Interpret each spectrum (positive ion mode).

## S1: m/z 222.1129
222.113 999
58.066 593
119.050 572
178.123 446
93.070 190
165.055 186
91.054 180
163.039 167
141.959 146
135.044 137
The ion is C12H16NO3+. Confidence 1.00. It comes off at 2.9 min.
Annotated peaks: m/z 58.066 C3H8N+ (loss of C9H8O3) | m/z 91.054 C7H7+ (loss of C5H9NO3) | m/z 93.070 C7H9+ (loss of C5H7NO3) | m/z 119.050 C8H7O+ (loss of C4H9NO2) | m/z 135.044 C8H7O2+ (loss of C4H9NO) | m/z 163.039 C9H7O3+ (loss of C3H9N) | m/z 165.055 C9H9O3+ (loss of C3H7N) | m/z 178.123 C11H16NO+ (loss of CO2) | m/z 222.113 precursor

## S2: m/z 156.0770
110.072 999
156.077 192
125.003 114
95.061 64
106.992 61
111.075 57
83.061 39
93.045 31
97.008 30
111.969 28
histidine, NC(Cc1c[nH]cn1)C(=O)O; C6H9N3O2, [M+H]+. No standard was run. Likely class: Carboxylic acids and derivatives. Confidence 0.94. It comes off at 0.5 min.
Ranked candidates for C6H9N3O2 [M+H]+: 94% histidine, NC(Cc1c[nH]cn1)C(=O)O | 6% other
Annotated peaks: m/z 95.061 C5H7N2+ (loss of CH3NO2) | m/z 110.072 C5H8N3+ histidine immonium | m/z 156.077 precursor

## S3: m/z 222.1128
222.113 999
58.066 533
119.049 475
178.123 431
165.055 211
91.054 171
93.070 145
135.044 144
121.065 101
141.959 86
The ion is C12H16NO3+. Confidence 1.00. It comes off at 0.9 min.
Annotated peaks: m/z 58.066 C3H8N+ (loss of C9H8O3) | m/z 91.054 C7H7+ (loss of C5H9NO3) | m/z 93.070 C7H9+ (loss of C5H7NO3) | m/z 119.049 C8H7O+ (loss of C4H9NO2) | m/z 121.065 C8H9O+ (loss of C4H7NO2) | m/z 135.044 C8H7O2+ (loss of C4H9NO) | m/z 165.055 C9H9O3+ (loss of C3H7N) | m/z 178.123 C11H16NO+ (loss of CO2) | m/z 222.113 precursor

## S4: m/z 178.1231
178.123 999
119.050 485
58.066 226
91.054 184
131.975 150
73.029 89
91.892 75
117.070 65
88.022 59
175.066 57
The ion is C11H16NO+. Confidence 0.99. It comes off at 2.4 min.
Ranked candidates for C11H16NO [M]+: 19% (2-formylphenyl)methyl-trimethylazanium, C[N+](C)(C)Cc1ccccc1C=O | 9% [(E)-2-(4-hydroxyphenyl)ethenyl]-trimethylazanium, C[N+](C)(C)C=Cc1ccc(O)cc1 | 5% (3-formylphenyl)methyl-trimethylazanium, C[N+](C)(C)Cc1cccc(C=O)c1 | 4% trimethyl(phenacyl)azanium, C[N+](C)(C)CC(=O)c1ccccc1 | 63% other
Annotated peaks: m/z 58.066 C3H8N+ (loss of C8H8O) | m/z 91.054 C7H7+ (loss of C4H9NO) | m/z 117.070 C9H9+ (loss of C2H7NO) | m/z 119.050 C8H7O+ (loss of C3H9N) | m/z 178.123 precursor

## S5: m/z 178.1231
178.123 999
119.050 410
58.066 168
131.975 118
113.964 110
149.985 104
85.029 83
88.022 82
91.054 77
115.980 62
The ion is C11H16NO+. Confidence 1.00. It comes off at 1.6 min.
Ranked candidates for C11H16NO [M]+: 19% trimethyl(phenacyl)azanium, C[N+](C)(C)CC(=O)c1ccccc1 | 16% (2-formylphenyl)methyl-trimethylazanium, C[N+](C)(C)Cc1ccccc1C=O | 13% (3-formylphenyl)methyl-trimethylazanium, C[N+](C)(C)Cc1cccc(C=O)c1 | 4% (4-formylphenyl)methyl-trimethylazanium, C[N+](C)(C)Cc1ccc(C=O)cc1 | 48% other
Annotated peaks: m/z 58.066 C3H8N+ (loss of C8H8O) | m/z 91.054 C7H7+ (loss of C4H9NO) | m/z 119.050 C8H7O+ (loss of C3H9N) | m/z 178.123 precursor

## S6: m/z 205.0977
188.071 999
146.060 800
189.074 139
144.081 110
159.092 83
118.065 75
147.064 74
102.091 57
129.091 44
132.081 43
[M+H]+ of Tryptophan (C11H12N2O2); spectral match. NC(Cc1c[nH]c2ccccc12)C(=O)O The spectrum does not separate it from O=C(O)CNCc1c[nH]c2ccccc12. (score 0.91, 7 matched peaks). It comes off at 1.2 min.
Annotated peaks: m/z 118.065 C8H8N+ (loss of C3H5NO2) | m/z 132.081 C9H10N+ (loss of C2H3NO2) | m/z 144.081 C10H10N+ (loss of CH3NO2) | m/z 146.060 C9H8NO+ (loss of C2H5NO) | m/z 159.092 C10H11N2+ (loss of CH2O2) | m/z 188.071 C11H10NO2+ (loss of NH3)

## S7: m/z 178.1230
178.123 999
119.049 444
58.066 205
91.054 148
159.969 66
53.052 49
The ion is C11H16NO+. Confidence 1.00. It comes off at 2.6 min.
Ranked candidates for C11H16NO [M]+: 34% (3-formylphenyl)methyl-trimethylazanium, C[N+](C)(C)Cc1cccc(C=O)c1 | 27% (2-formylphenyl)methyl-trimethylazanium, C[N+](C)(C)Cc1ccccc1C=O | 16% trimethyl(phenacyl)azanium, C[N+](C)(C)CC(=O)c1ccccc1 | 4% (4-formylphenyl)methyl-trimethylazanium, C[N+](C)(C)Cc1ccc(C=O)cc1 | 19% other
Annotated peaks: m/z 58.066 C3H8N+ (loss of C8H8O) | m/z 91.054 C7H7+ (loss of C4H9NO) | m/z 119.049 C8H7O+ (loss of C3H9N) | m/z 178.123 precursor

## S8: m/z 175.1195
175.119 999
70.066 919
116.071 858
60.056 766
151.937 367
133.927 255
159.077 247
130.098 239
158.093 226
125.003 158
Level 3: C6H14N4O2 | [M+H]+ | Arginine or isomer | N=C(N)NCCCC(N)C(=O)O. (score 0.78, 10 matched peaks). It comes off at 0.5 min.
Annotated peaks: m/z 70.066 C4H8N+ (loss of C2H7N3O2) | m/z 116.071 C5H10NO2+ (loss of CH5N3) | m/z 130.098 C5H12N3O+ (loss of CH3NO) | m/z 158.093 C6H12N3O2+ (loss of NH3) | m/z 175.119 precursor

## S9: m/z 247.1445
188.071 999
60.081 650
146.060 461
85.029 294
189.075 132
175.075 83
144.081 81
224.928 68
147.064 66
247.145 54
Hypaphorine, C14H18N2O2, [M+H]+, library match (level 2). SMILES C[N+](C)(C)C(Cc1c[nH]c2ccccc12)C(=O)[O-]. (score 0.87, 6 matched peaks). It comes off at 1.8 min.
Annotated peaks: m/z 60.081 C3H10N+ protonated trimethylamine | m/z 144.081 C10H10N+ (loss of C4H9NO2) | m/z 146.060 C9H8NO+ (loss of C5H11NO) | m/z 188.071 C11H10NO2+ (loss of C3H9N) | m/z 247.145 precursor

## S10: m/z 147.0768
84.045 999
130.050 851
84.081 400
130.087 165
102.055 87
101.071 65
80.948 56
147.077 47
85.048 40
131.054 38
Glutamine, C5H10N2O3, [M+H]+, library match (level 2). SMILES N=C(O)CCC(N)C(=O)O. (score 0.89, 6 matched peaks). It comes off at 0.5 min.
Annotated peaks: m/z 84.045 C4H6NO+ (loss of CH5NO2) | m/z 101.071 C4H9N2O+ (loss of CH2O2) | m/z 102.055 C4H8NO2+ (loss of CH3NO) | m/z 130.050 C5H8NO3+ (loss of NH3) | m/z 147.077 precursor

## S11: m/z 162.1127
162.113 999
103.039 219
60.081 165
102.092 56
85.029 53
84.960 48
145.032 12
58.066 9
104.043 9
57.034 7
The ion is C7H16NO3+. Confidence 1.00. It comes off at 0.4 min.
Annotated peaks: m/z 58.066 C3H8N+ (loss of C4H8O3) | m/z 60.081 C3H10N+ (loss of C4H6O3) | m/z 85.029 C4H5O2+ (loss of C3H11NO) | m/z 102.092 C5H12NO+ (loss of C2H4O2) | m/z 103.039 C4H7O3+ (loss of C3H9N) | m/z 162.113 precursor

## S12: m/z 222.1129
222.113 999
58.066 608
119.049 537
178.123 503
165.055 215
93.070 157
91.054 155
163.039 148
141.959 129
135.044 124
The ion is C12H16NO3+. Confidence 1.00. It comes off at 2.2 min.
Annotated peaks: m/z 58.066 C3H8N+ (loss of C9H8O3) | m/z 91.054 C7H7+ (loss of C5H9NO3) | m/z 93.070 C7H9+ (loss of C5H7NO3) | m/z 119.049 C8H7O+ (loss of C4H9NO2) | m/z 135.044 C8H7O2+ (loss of C4H9NO) | m/z 163.039 C9H7O3+ (loss of C3H9N) | m/z 165.055 C9H9O3+ (loss of C3H7N) | m/z 178.123 C11H16NO+ (loss of CO2) | m/z 222.113 precursor

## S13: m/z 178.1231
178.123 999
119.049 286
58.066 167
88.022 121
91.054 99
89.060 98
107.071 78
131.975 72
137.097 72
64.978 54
The ion is C11H16NO+. Confidence 1.00. It comes off at 2.8 min.
Ranked candidates for C11H16NO [M]+: 26% trimethyl(phenacyl)azanium, C[N+](C)(C)CC(=O)c1ccccc1 | 26% (2-formylphenyl)methyl-trimethylazanium, C[N+](C)(C)Cc1ccccc1C=O | 10% (3-formylphenyl)methyl-trimethylazanium, C[N+](C)(C)Cc1cccc(C=O)c1 | 6% (4-formylphenyl)methyl-trimethylazanium, C[N+](C)(C)Cc1ccc(C=O)cc1 | 32% other
Annotated peaks: m/z 58.066 C3H8N+ (loss of C8H8O) | m/z 91.054 C7H7+ (loss of C4H9NO) | m/z 119.049 C8H7O+ (loss of C3H9N) | m/z 137.097 C9H13O+ (loss of C2H3N) | m/z 178.123 precursor

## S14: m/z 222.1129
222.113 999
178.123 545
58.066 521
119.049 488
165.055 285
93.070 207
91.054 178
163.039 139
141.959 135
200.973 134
The ion is C12H16NO3+. Confidence 1.00. It comes off at 0.2 min.
Annotated peaks: m/z 58.066 C3H8N+ (loss of C9H8O3) | m/z 91.054 C7H7+ (loss of C5H9NO3) | m/z 93.070 C7H9+ (loss of C5H7NO3) | m/z 119.049 C8H7O+ (loss of C4H9NO2) | m/z 163.039 C9H7O3+ (loss of C3H9N) | m/z 165.055 C9H9O3+ (loss of C3H7N) | m/z 178.123 C11H16NO+ (loss of CO2) | m/z 222.113 precursor

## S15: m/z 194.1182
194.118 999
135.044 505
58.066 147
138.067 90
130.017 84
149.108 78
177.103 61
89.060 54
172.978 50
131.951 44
Ion C11H16NO2+, likely [M+H]+ of C11H15NO2; structure open. Confidence 0.91. It comes off at 2.4 min.
Ranked candidates for C11H15NO2 [M+H]+: 19% Butyl 4-aminobenzoate, CCCCOC(=O)c1ccc(N)cc1 | 3% CNC(C)Cc1cccc(C(=O)O)c1 (in silico) | 78% other
Annotated peaks: m/z 58.066 C3H8N+ (loss of C8H8O2) | m/z 135.044 C8H7O2+ (loss of C3H9N) | m/z 194.118 precursor

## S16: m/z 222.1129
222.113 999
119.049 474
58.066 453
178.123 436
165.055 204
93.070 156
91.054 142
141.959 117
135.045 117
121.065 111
The ion is C12H16NO3+. Confidence 1.00. It comes off at 3.0 min.
Annotated peaks: m/z 58.066 C3H8N+ (loss of C9H8O3) | m/z 91.054 C7H7+ (loss of C5H9NO3) | m/z 93.070 C7H9+ (loss of C5H7NO3) | m/z 119.049 C8H7O+ (loss of C4H9NO2) | m/z 121.065 C8H9O+ (loss of C4H7NO2) | m/z 135.045 C8H7O2+ (loss of C4H9NO) | m/z 165.055 C9H9O3+ (loss of C3H7N) | m/z 178.123 C11H16NO+ (loss of CO2) | m/z 222.113 precursor

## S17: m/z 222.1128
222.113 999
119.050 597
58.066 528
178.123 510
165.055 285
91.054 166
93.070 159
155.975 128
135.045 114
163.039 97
The ion is C12H16NO3+. Confidence 1.00. It comes off at 1.3 min.
Annotated peaks: m/z 58.066 C3H8N+ (loss of C9H8O3) | m/z 91.054 C7H7+ (loss of C5H9NO3) | m/z 93.070 C7H9+ (loss of C5H7NO3) | m/z 119.050 C8H7O+ (loss of C4H9NO2) | m/z 135.045 C8H7O2+ (loss of C4H9NO) | m/z 163.039 C9H7O3+ (loss of C3H9N) | m/z 165.055 C9H9O3+ (loss of C3H7N) | m/z 178.123 C11H16NO+ (loss of CO2) | m/z 222.113 precursor

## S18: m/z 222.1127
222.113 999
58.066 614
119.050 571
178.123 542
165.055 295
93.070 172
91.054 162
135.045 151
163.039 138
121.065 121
The ion is C12H16NO3+. Confidence 1.00. It comes off at 3.2 min.
Annotated peaks: m/z 58.066 C3H8N+ (loss of C9H8O3) | m/z 91.054 C7H7+ (loss of C5H9NO3) | m/z 93.070 C7H9+ (loss of C5H7NO3) | m/z 119.050 C8H7O+ (loss of C4H9NO2) | m/z 121.065 C8H9O+ (loss of C4H7NO2) | m/z 135.045 C8H7O2+ (loss of C4H9NO) | m/z 163.039 C9H7O3+ (loss of C3H9N) | m/z 165.055 C9H9O3+ (loss of C3H7N) | m/z 178.123 C11H16NO+ (loss of CO2) | m/z 222.113 precursor

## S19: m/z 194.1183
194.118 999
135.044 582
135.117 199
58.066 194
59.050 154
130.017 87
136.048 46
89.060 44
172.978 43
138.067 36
The ion is C11H16NO2+. Confidence 0.99. It comes off at 3.1 min.
Ranked candidates: 22% (3-carboxyphenyl)methyl-trimethylazanium, C[N+](C)(C)Cc1cccc(C(=O)O)c1 as [M]+ | 17% (4-carboxyphenyl)methyl-trimethylazanium, C[N+](C)(C)Cc1ccc(C(=O)O)cc1 as [M]+ | 11% 1,3-Benzodioxolylbutanamine, CCC(N)Cc1ccc2c(c1)OCO2 as [M+H]+ | 3% C[N+](C)(C)CC(=O)c1ccc(O)cc1 as [M]+ (in silico) | 47% other
Annotated peaks: m/z 58.066 C3H8N+ (loss of C8H8O2) | m/z 59.050 C3H7O+ (loss of C8H9NO) | m/z 135.044 C8H7O2+ (loss of C3H9N) | m/z 135.117 C10H15+ (loss of CHNO2) | m/z 194.118 precursor

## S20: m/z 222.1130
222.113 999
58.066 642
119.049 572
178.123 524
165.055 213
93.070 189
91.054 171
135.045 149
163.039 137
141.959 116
The ion is C12H16NO3+. Confidence 1.00. It comes off at 1.5 min.
Annotated peaks: m/z 58.066 C3H8N+ (loss of C9H8O3) | m/z 91.054 C7H7+ (loss of C5H9NO3) | m/z 93.070 C7H9+ (loss of C5H7NO3) | m/z 119.049 C8H7O+ (loss of C4H9NO2) | m/z 135.045 C8H7O2+ (loss of C4H9NO) | m/z 163.039 C9H7O3+ (loss of C3H9N) | m/z 165.055 C9H9O3+ (loss of C3H7N) | m/z 178.123 C11H16NO+ (loss of CO2) | m/z 222.113 precursor

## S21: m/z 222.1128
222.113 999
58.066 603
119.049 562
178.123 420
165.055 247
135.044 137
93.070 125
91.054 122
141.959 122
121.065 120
The ion is C12H16NO3+. Confidence 1.00. It comes off at 2.7 min.
Annotated peaks: m/z 58.066 C3H8N+ (loss of C9H8O3) | m/z 91.054 C7H7+ (loss of C5H9NO3) | m/z 93.070 C7H9+ (loss of C5H7NO3) | m/z 119.049 C8H7O+ (loss of C4H9NO2) | m/z 121.065 C8H9O+ (loss of C4H7NO2) | m/z 135.044 C8H7O2+ (loss of C4H9NO) | m/z 165.055 C9H9O3+ (loss of C3H7N) | m/z 178.123 C11H16NO+ (loss of CO2) | m/z 222.113 precursor

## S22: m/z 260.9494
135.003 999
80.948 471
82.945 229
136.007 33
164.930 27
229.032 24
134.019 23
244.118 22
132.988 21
No annotation. It comes off at 0.3 min.

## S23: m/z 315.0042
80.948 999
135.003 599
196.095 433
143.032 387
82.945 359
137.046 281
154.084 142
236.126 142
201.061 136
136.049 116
Unassigned. It comes off at 0.4 min.

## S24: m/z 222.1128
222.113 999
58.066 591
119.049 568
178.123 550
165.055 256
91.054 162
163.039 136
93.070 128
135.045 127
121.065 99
The ion is C12H16NO3+. Confidence 1.00. It comes off at 1.8 min.
Annotated peaks: m/z 58.066 C3H8N+ (loss of C9H8O3) | m/z 91.054 C7H7+ (loss of C5H9NO3) | m/z 93.070 C7H9+ (loss of C5H7NO3) | m/z 119.049 C8H7O+ (loss of C4H9NO2) | m/z 121.065 C8H9O+ (loss of C4H7NO2) | m/z 135.045 C8H7O2+ (loss of C4H9NO) | m/z 163.039 C9H7O3+ (loss of C3H9N) | m/z 165.055 C9H9O3+ (loss of C3H7N) | m/z 178.123 C11H16NO+ (loss of CO2) | m/z 222.113 precursor

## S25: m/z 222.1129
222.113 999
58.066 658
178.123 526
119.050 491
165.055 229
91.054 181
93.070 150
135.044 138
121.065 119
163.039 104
The ion is C12H16NO3+. Confidence 1.00. It comes off at 2.0 min.
Annotated peaks: m/z 58.066 C3H8N+ (loss of C9H8O3) | m/z 91.054 C7H7+ (loss of C5H9NO3) | m/z 93.070 C7H9+ (loss of C5H7NO3) | m/z 119.050 C8H7O+ (loss of C4H9NO2) | m/z 121.065 C8H9O+ (loss of C4H7NO2) | m/z 135.044 C8H7O2+ (loss of C4H9NO) | m/z 163.039 C9H7O3+ (loss of C3H9N) | m/z 165.055 C9H9O3+ (loss of C3H7N) | m/z 178.123 C11H16NO+ (loss of CO2) | m/z 222.113 precursor

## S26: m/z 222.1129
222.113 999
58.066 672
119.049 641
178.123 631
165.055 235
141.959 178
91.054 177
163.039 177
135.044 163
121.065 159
The ion is C12H16NO3+. Confidence 1.00. It comes off at 2.3 min.
Annotated peaks: m/z 58.066 C3H8N+ (loss of C9H8O3) | m/z 91.054 C7H7+ (loss of C5H9NO3) | m/z 119.049 C8H7O+ (loss of C4H9NO2) | m/z 121.065 C8H9O+ (loss of C4H7NO2) | m/z 135.044 C8H7O2+ (loss of C4H9NO) | m/z 163.039 C9H7O3+ (loss of C3H9N) | m/z 165.055 C9H9O3+ (loss of C3H7N) | m/z 178.123 C11H16NO+ (loss of CO2) | m/z 222.113 precursor

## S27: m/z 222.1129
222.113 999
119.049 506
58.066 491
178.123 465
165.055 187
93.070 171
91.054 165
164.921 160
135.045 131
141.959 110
The ion is C12H16NO3+. Confidence 1.00. It comes off at 0.6 min.
Annotated peaks: m/z 58.066 C3H8N+ (loss of C9H8O3) | m/z 91.054 C7H7+ (loss of C5H9NO3) | m/z 93.070 C7H9+ (loss of C5H7NO3) | m/z 119.049 C8H7O+ (loss of C4H9NO2) | m/z 135.045 C8H7O2+ (loss of C4H9NO) | m/z 165.055 C9H9O3+ (loss of C3H7N) | m/z 178.123 C11H16NO+ (loss of CO2) | m/z 222.113 precursor

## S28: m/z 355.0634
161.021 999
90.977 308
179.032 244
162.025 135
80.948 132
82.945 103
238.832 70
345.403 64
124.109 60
Unknown. It comes off at 0.4 min.

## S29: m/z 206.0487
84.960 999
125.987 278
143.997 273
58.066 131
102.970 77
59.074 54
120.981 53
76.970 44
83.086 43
Unknown. It comes off at 2.5 min.

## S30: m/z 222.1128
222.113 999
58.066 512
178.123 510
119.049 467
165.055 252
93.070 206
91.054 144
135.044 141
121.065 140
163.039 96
The ion is C12H16NO3+. Confidence 1.00. It comes off at 1.1 min.
Annotated peaks: m/z 58.066 C3H8N+ (loss of C9H8O3) | m/z 91.054 C7H7+ (loss of C5H9NO3) | m/z 93.070 C7H9+ (loss of C5H7NO3) | m/z 119.049 C8H7O+ (loss of C4H9NO2) | m/z 121.065 C8H9O+ (loss of C4H7NO2) | m/z 135.044 C8H7O2+ (loss of C4H9NO) | m/z 163.039 C9H7O3+ (loss of C3H9N) | m/z 165.055 C9H9O3+ (loss of C3H7N) | m/z 178.123 C11H16NO+ (loss of CO2) | m/z 222.113 precursor

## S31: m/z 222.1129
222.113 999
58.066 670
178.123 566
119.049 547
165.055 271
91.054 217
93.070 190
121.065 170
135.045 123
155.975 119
The ion is C12H16NO3+. Confidence 1.00. It comes off at 1.7 min.
Annotated peaks: m/z 58.066 C3H8N+ (loss of C9H8O3) | m/z 91.054 C7H7+ (loss of C5H9NO3) | m/z 93.070 C7H9+ (loss of C5H7NO3) | m/z 119.049 C8H7O+ (loss of C4H9NO2) | m/z 121.065 C8H9O+ (loss of C4H7NO2) | m/z 135.045 C8H7O2+ (loss of C4H9NO) | m/z 165.055 C9H9O3+ (loss of C3H7N) | m/z 178.123 C11H16NO+ (loss of CO2) | m/z 222.113 precursor

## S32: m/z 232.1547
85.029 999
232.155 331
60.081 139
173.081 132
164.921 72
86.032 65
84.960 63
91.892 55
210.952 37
[M+H]+ of CAR 4:0, C11H21NO4 (rule-based lipid annotation). It comes off at 0.8 min.
Annotated peaks: m/z 60.081 C3H10N+ (loss of C8H12O4) | m/z 85.029 C4H5O2+ (loss of C7H17NO2) | m/z 173.081 C8H13O4+ (loss of C3H9N) | m/z 232.155 precursor

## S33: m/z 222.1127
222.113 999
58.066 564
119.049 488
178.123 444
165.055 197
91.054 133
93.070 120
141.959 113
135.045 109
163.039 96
The ion is C12H16NO3+. Confidence 1.00. It comes off at 2.5 min.
Annotated peaks: m/z 58.066 C3H8N+ (loss of C9H8O3) | m/z 91.054 C7H7+ (loss of C5H9NO3) | m/z 93.070 C7H9+ (loss of C5H7NO3) | m/z 119.049 C8H7O+ (loss of C4H9NO2) | m/z 135.045 C8H7O2+ (loss of C4H9NO) | m/z 163.039 C9H7O3+ (loss of C3H9N) | m/z 165.055 C9H9O3+ (loss of C3H7N) | m/z 178.123 C11H16NO+ (loss of CO2) | m/z 222.113 precursor

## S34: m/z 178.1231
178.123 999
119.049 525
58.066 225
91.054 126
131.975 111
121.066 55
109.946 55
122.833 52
The ion is C11H16NO+. Confidence 1.00. It comes off at 2.3 min.
Ranked candidates for C11H16NO [M]+: 34% (3-formylphenyl)methyl-trimethylazanium, C[N+](C)(C)Cc1cccc(C=O)c1 | 27% (2-formylphenyl)methyl-trimethylazanium, C[N+](C)(C)Cc1ccccc1C=O | 16% trimethyl(phenacyl)azanium, C[N+](C)(C)CC(=O)c1ccccc1 | 4% (4-formylphenyl)methyl-trimethylazanium, C[N+](C)(C)Cc1ccc(C=O)cc1 | 19% other
Annotated peaks: m/z 58.066 C3H8N+ (loss of C8H8O) | m/z 91.054 C7H7+ (loss of C4H9NO) | m/z 119.049 C8H7O+ (loss of C3H9N) | m/z 121.066 C8H9O+ (loss of C3H7N) | m/z 178.123 precursor

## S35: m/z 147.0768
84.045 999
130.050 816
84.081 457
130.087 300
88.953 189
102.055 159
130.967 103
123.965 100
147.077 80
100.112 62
Glutamine, NC(=O)CCC(N)C(=O)O; C5H10N2O3, [M+H]+. No standard was run. Confidence 0.95. It comes off at 0.6 min.
Ranked candidates for C5H10N2O3 [M+H]+: 95% Glutamine, NC(=O)CCC(N)C(=O)O | 5% other
Annotated peaks: m/z 84.045 C4H6NO+ (loss of CH5NO2) | m/z 102.055 C4H8NO2+ (loss of CH3NO) | m/z 130.050 C5H8NO3+ (loss of NH3) | m/z 147.077 precursor

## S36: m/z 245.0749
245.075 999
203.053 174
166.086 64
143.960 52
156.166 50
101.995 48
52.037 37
Not annotated. It comes off at 0.6 min.

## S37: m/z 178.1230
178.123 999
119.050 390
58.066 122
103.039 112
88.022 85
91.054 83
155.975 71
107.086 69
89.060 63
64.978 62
The ion is C11H16NO+. Confidence 1.00. It comes off at 3.0 min.
Ranked candidates for C11H16NO [M]+: 26% trimethyl(phenacyl)azanium, C[N+](C)(C)CC(=O)c1ccccc1 | 20% (2-formylphenyl)methyl-trimethylazanium, C[N+](C)(C)Cc1ccccc1C=O | 13% (3-formylphenyl)methyl-trimethylazanium, C[N+](C)(C)Cc1cccc(C=O)c1 | 12% [(E)-2-(4-hydroxyphenyl)ethenyl]-trimethylazanium, C[N+](C)(C)C=Cc1ccc(O)cc1 | 5% (4-formylphenyl)methyl-trimethylazanium, C[N+](C)(C)Cc1ccc(C=O)cc1 | 24% other
Annotated peaks: m/z 58.066 C3H8N+ (loss of C8H8O) | m/z 91.054 C7H7+ (loss of C4H9NO) | m/z 107.086 C8H11+ (loss of C3H5NO) | m/z 119.050 C8H7O+ (loss of C3H9N) | m/z 178.123 precursor

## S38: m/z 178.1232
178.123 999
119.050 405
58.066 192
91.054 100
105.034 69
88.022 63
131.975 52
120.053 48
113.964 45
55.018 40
The ion is C11H16NO+. Confidence 1.00. It comes off at 2.1 min.
Ranked candidates for C11H16NO [M]+: 34% (3-formylphenyl)methyl-trimethylazanium, C[N+](C)(C)Cc1cccc(C=O)c1 | 27% (2-formylphenyl)methyl-trimethylazanium, C[N+](C)(C)Cc1ccccc1C=O | 16% trimethyl(phenacyl)azanium, C[N+](C)(C)CC(=O)c1ccccc1 | 4% (4-formylphenyl)methyl-trimethylazanium, C[N+](C)(C)Cc1ccc(C=O)cc1 | 19% other
Annotated peaks: m/z 55.018 C3H3O+ (loss of C8H13N) | m/z 58.066 C3H8N+ (loss of C8H8O) | m/z 91.054 C7H7+ (loss of C4H9NO) | m/z 105.034 C7H5O+ (loss of C4H11N) | m/z 119.050 C8H7O+ (loss of C3H9N) | m/z 178.123 precursor

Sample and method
Sample origin: Homo sapiens
Acquired on: Q Exactive
Material: serum
Dataset: U19 T1000 Serum Untargeted Metabolomics
